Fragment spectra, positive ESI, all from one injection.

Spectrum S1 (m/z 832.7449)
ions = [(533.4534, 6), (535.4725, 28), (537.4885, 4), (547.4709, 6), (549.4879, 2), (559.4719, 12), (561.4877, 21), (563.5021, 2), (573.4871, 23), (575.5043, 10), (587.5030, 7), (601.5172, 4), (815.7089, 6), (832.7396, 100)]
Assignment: Peaks explained: 573.4871 C37H65O4+, 561.4877 C36H65O4+, 559.4719 C36H63O4+, 535.4725 C34H63O4+. Best ion formula, uncertain: C52H98NO6+. Retention 602 s.

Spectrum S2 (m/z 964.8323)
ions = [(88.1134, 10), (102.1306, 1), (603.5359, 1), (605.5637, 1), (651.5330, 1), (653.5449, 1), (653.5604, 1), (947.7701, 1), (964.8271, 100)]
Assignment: Peaks explained: 651.5330 C43H71O4+, 605.5637 C43H73O+. The ion is C62H110NO6+. Estimated probability 0.93. Retention 593 s.

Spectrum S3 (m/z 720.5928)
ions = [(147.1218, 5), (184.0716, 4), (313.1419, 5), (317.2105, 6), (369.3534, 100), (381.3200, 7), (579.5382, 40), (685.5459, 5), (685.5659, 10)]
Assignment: Fragment formulas: 369.3534 C27H45+, 317.2105 C20H29O3+, 313.1419 C19H21O4+. The ion is C47H78NO4+. Estimated probability 0.99. Retention 510 s.

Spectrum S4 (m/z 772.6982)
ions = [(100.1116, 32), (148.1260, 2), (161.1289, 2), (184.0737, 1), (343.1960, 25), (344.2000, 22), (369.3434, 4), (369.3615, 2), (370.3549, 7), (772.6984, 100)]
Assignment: No confident match or formula. Retention 636 s.

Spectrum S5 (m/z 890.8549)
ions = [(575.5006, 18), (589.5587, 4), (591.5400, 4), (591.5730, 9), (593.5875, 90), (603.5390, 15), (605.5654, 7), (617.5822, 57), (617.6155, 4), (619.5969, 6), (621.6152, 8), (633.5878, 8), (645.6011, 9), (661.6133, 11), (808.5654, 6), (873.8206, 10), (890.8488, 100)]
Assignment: The ion is C57H112NO5+. Another ion of the same compound would help confirm this. Estimated probability 0.95. Retention 676 s.

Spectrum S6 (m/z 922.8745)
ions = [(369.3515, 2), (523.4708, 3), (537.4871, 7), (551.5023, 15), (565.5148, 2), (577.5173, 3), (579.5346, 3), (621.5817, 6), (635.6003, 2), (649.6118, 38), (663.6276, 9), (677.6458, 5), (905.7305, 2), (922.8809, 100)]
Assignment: C58H116NO6+; most likely C58H112O6 as [M+NH4]+. No structure assigned. Estimated probability 0.99. Retention 684 s.

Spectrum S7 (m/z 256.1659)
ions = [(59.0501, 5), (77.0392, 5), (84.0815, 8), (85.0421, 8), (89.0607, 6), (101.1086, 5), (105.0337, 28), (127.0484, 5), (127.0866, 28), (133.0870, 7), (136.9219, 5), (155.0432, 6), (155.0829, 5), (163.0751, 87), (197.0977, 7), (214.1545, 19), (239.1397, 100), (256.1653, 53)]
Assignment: Fragments: 239.1397 C12H19N2O3+, 163.0751 C10H11O2+. Best ion formula, uncertain: C12H22N3O3+. Estimated probability 0.87. Retention 1089 s.

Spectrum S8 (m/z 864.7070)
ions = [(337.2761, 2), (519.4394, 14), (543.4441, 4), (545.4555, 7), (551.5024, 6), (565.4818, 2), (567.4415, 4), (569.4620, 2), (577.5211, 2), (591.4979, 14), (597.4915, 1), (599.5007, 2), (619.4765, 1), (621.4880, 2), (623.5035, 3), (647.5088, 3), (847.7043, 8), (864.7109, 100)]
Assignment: The ion is C55H94NO6+. Estimated probability 0.99. Retention 570 s.

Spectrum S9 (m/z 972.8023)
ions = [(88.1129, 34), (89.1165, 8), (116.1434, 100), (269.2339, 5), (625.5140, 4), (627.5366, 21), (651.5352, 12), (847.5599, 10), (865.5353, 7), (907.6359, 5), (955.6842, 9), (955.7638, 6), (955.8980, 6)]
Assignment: The ion is C63H106NO6+. Estimated probability 0.92. Retention 621 s.

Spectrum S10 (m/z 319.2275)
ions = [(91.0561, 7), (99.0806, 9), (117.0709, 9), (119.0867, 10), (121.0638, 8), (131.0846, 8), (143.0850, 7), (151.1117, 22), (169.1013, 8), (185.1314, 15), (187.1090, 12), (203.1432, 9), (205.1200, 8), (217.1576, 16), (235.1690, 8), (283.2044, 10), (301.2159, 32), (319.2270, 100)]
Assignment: Fragment formulas: 301.2159 C20H29O2+, 217.1576 C15H21O+, 185.1314 C14H17+, 151.1117 C10H15O+. The ion is C20H31O3+. Estimated probability 1.00. Retention 561 s.

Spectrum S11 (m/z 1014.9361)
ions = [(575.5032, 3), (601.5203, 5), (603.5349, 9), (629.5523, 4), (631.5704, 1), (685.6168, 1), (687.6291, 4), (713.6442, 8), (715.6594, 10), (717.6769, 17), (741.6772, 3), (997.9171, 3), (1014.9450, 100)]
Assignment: Best ion formula, uncertain: C65H124NO6+. Retention 695 s.

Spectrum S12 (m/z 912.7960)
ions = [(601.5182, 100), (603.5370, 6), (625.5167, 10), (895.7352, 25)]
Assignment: Fragments: 625.5167 C41H69O4+, 601.5182 C39H69O4+. C58H106NO6+; most likely C58H102O6 as [M+NH4]+. No structure assigned. Likely class: Glycerolipids. Estimated probability 0.98. Retention 587 s.

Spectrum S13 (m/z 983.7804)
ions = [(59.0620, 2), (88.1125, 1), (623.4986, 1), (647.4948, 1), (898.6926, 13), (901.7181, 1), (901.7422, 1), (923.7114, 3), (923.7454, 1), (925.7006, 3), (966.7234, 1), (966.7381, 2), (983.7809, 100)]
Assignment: The ion is C63H103N2O6+. Another ion of the same compound would help confirm this. Estimated probability 0.95. Retention 588 s.

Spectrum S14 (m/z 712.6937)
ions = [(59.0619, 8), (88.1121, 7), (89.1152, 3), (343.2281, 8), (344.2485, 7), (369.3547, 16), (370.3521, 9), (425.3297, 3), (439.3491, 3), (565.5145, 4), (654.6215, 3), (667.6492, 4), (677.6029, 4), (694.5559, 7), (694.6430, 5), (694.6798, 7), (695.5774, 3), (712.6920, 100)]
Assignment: Main product ions: 654.6215 C44H80NO2+, 369.3547 C27H45+, 88.1121 C5H14N+. Formula only (level 4): ion C48H90NO2+; adduct uncertain. Retention 506 s.

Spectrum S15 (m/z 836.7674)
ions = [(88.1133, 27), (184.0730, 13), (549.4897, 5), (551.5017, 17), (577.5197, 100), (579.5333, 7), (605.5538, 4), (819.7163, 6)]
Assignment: Fragment formulas: 577.5197 C37H69O4+, 551.5017 C35H67O4+. The ion is C52H102NO6+. Estimated probability 0.99. Retention 589 s.

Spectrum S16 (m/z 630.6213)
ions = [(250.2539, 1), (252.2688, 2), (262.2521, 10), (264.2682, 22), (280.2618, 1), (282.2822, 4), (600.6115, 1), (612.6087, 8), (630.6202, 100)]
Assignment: Main product ions: 264.2682 C18H34N+, 262.2521 C18H32N+. The ion is C42H80NO2+. Likely class: Sphingolipids. Estimated probability 1.00. Retention 617 s.

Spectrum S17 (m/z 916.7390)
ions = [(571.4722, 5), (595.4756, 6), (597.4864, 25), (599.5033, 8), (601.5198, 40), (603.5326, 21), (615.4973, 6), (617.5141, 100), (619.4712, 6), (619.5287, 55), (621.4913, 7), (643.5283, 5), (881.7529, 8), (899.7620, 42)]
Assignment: Best ion formula, uncertain: C59H98NO6+. Retention 572 s.

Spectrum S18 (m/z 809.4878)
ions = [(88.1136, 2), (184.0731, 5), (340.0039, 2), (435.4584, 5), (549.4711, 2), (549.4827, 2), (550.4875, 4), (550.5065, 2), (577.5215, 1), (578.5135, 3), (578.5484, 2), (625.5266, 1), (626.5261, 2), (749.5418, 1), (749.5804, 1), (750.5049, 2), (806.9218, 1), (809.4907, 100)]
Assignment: Unassigned. Retention 569 s.

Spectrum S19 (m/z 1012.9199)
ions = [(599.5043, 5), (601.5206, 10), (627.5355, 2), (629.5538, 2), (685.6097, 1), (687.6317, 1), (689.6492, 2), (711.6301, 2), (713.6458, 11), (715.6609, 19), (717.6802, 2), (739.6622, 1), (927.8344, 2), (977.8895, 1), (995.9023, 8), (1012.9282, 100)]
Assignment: Assigned ions: 715.6609 C47H87O4+, 713.6458 C47H85O4+, 601.5206 C39H69O4+. Best ion formula, uncertain: C65H122NO6+. Retention 682 s.

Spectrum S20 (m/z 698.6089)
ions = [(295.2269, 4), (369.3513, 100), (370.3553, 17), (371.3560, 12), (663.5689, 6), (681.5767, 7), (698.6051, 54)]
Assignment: Assigned ions: 663.5689 C45H75O3+, 369.3513 C27H45+, 295.2269 C18H31O3+. C45H80NO4+; most likely C45H76O4 as [M+NH4]+. No structure assigned. Estimated probability 0.93. Retention 525 s.

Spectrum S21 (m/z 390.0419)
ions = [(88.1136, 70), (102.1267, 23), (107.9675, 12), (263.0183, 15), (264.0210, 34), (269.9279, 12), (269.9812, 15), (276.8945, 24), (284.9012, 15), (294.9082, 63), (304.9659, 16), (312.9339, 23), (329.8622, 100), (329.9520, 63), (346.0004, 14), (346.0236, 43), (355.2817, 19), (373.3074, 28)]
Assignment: Not annotated. Retention 1053 s.

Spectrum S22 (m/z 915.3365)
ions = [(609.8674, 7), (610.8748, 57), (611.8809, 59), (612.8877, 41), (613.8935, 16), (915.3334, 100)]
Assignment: Unassigned. Retention 625 s.

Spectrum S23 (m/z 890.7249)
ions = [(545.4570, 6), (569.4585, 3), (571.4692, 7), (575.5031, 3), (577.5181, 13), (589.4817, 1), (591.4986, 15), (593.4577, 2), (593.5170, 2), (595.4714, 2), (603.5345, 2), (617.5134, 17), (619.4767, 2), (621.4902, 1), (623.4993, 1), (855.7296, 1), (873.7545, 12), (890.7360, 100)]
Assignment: Peaks explained: 617.5134 C39H69O5+, 591.4986 C37H67O5+. Best ion formula, uncertain: C57H96NO6+. Retention 574 s.

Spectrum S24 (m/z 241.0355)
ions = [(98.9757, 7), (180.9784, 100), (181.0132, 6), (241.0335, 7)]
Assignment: Precursor ion composition C8H9ClF3N2O+; no structure assigned. Retention 1107 s.

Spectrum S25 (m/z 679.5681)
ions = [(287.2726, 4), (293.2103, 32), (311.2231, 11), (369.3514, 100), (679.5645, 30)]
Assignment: Assigned ions: 369.3514 C27H45+, 311.2231 C18H31O4+, 293.2103 C18H29O3+, 287.2726 C21H35+. The ion is C45H75O4+. Estimated probability 0.98. Retention 527 s.

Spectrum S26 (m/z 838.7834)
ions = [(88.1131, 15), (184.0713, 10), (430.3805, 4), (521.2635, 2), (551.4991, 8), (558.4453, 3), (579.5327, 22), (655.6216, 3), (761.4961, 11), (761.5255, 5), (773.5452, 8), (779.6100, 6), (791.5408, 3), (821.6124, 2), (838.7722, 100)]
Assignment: Formula only (level 4): ion C52H104NO6+; adduct uncertain. Retention 604 s.

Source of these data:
Source: Rattus norvegicus
Study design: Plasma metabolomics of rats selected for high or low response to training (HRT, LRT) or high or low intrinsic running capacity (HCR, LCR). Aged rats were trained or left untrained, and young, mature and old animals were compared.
Material: plasma
Method: RP LC-QTOF
Title: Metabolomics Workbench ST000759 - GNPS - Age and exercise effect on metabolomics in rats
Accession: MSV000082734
